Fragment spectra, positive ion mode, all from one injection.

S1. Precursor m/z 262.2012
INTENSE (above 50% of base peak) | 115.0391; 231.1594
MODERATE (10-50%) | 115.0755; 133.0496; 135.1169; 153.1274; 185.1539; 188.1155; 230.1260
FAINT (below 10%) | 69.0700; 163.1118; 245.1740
Ion C13H28NO4+, likely [M+NH4]+ of C13H24O4; structure open. Retention 21.5 min.
Assigned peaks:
245.1740 = C13H25O4+ (NH3 lost)
231.1594 = C12H23O4+ (CH5N lost)
185.1539 = C11H21O2+ (C2H7NO2 lost)
163.1118 = C11H15O+ (C2H13NO3 lost)
153.1274 = C10H17O+ (C3H11NO3 lost)
135.1169 = C10H15+ (C3H13NO4 lost)
133.0496 = C5H9O4+ (C8H19N lost)
115.0755 = C6H11O2+ (C7H17NO2 lost)
115.0391 = C5H7O3+ (C8H21NO lost)
69.0700 = C5H9+ (C8H19NO4 lost)

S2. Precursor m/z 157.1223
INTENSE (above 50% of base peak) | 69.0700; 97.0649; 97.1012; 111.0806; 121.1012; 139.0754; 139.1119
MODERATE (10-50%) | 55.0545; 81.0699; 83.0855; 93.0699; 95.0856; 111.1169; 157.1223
Ion formula C9H17O2+; adduct and structure open. Class: Lactones. Retention 21.6 min.
Assigned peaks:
157.1223 = C9H17O2+ precursor
139.1119 = C9H15O+ (H2O lost)
121.1012 = C9H13+ (2 H2O lost)
111.1169 = C8H15+ (CH2O2 lost)
111.0806 = C7H11O+ (C2H6O lost)
97.1012 = C7H13+ (C2H4O2 lost)
97.0649 = C6H9O+ (C3H8O lost)
95.0856 = C7H11+ (C2H6O2 lost)
93.0699 = C7H9+ (C2H8O2 lost)
83.0855 = C6H11+ (C3H6O2 lost)
81.0699 = C6H9+ (C3H8O2 lost)
69.0700 = C5H9+ (C4H8O2 lost)
55.0545 = C4H7+ (C5H10O2 lost)

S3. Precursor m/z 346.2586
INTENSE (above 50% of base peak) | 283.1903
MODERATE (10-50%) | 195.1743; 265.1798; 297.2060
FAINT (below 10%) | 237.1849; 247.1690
Ion formula C18H36NO5+; adduct and structure open. Retention 21.6 min.
Assigned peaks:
297.2060 = C17H29O4+ (CH7NO lost)
283.1903 = C16H27O4+ (C2H9NO lost)
265.1798 = C16H25O3+ (C2H11NO2 lost)
247.1690 = C16H23O2+ (C2H13NO3 lost)
237.1849 = C15H25O2+ (C3H11NO3 lost)
195.1743 = C13H23O+ (C5H13NO4 lost)

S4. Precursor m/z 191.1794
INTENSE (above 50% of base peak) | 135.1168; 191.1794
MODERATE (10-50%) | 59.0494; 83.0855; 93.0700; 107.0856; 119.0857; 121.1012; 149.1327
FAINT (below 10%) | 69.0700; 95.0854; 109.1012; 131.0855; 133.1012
Ion formula C14H23+; adduct and structure open. Retention 21.6 min.
Assigned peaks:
191.1794 = C14H23+ precursor
149.1327 = C11H17+ (C3H6 lost)
135.1168 = C10H15+ (C4H8 lost)
133.1012 = C10H13+ (C4H10 lost)
121.1012 = C9H13+ (C5H10 lost)
119.0857 = C9H11+ (C5H12 lost)
109.1012 = C8H13+ (C6H10 lost)
107.0856 = C8H11+ (C6H12 lost)
95.0854 = C7H11+ (C7H12 lost)
93.0700 = C7H9+ (C7H14 lost)
83.0855 = C6H11+ (C8H12 lost)
69.0700 = C5H9+ (C9H14 lost)

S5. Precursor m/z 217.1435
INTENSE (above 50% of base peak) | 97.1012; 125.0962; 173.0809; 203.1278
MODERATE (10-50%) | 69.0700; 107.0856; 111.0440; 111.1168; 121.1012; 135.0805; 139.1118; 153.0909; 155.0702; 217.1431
Ion C11H21O4+, likely [M+H]+ of C11H20O4; structure open. Retention 21.6 min.
Assigned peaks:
217.1431 = C11H21O4+ precursor
203.1278 = C10H19O4+ (CH2 lost)
173.0809 = C8H13O4+ (C3H8 lost)
155.0702 = C8H11O3+ (C3H10O lost)
153.0909 = C9H13O2+ (C2H8O2 lost)
139.1118 = C9H15O+ (C2H6O3 lost)
135.0805 = C9H11O+ (C2H10O3 lost)
125.0962 = C8H13O+ (C3H8O3 lost)
121.1012 = C9H13+ (C2H8O4 lost)
111.1168 = C8H15+ (C3H6O4 lost)
111.0440 = C6H7O2+ (C5H14O2 lost)
107.0856 = C8H11+ (C3H10O4 lost)
97.1012 = C7H13+ (C4H8O4 lost)
69.0700 = C5H9+ (C6H12O4 lost)

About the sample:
Listed for the study as a whole: Synechococcus, environmental samples
Instrument: Q Exactive HF
Preparation in this study: Extracts analysed by reversed-phase LC-MS/MS on a Q Exactive HF in positive mode; triplicate injections.
Study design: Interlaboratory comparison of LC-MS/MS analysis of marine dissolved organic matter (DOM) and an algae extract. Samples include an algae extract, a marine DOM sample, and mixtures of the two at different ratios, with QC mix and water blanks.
Method: positive mode LC-MS/MS, Q Exactive HF
Dataset: DOM Interlab-LCMS 2021 - Lab24
Keywords: InterLab Study, DOM
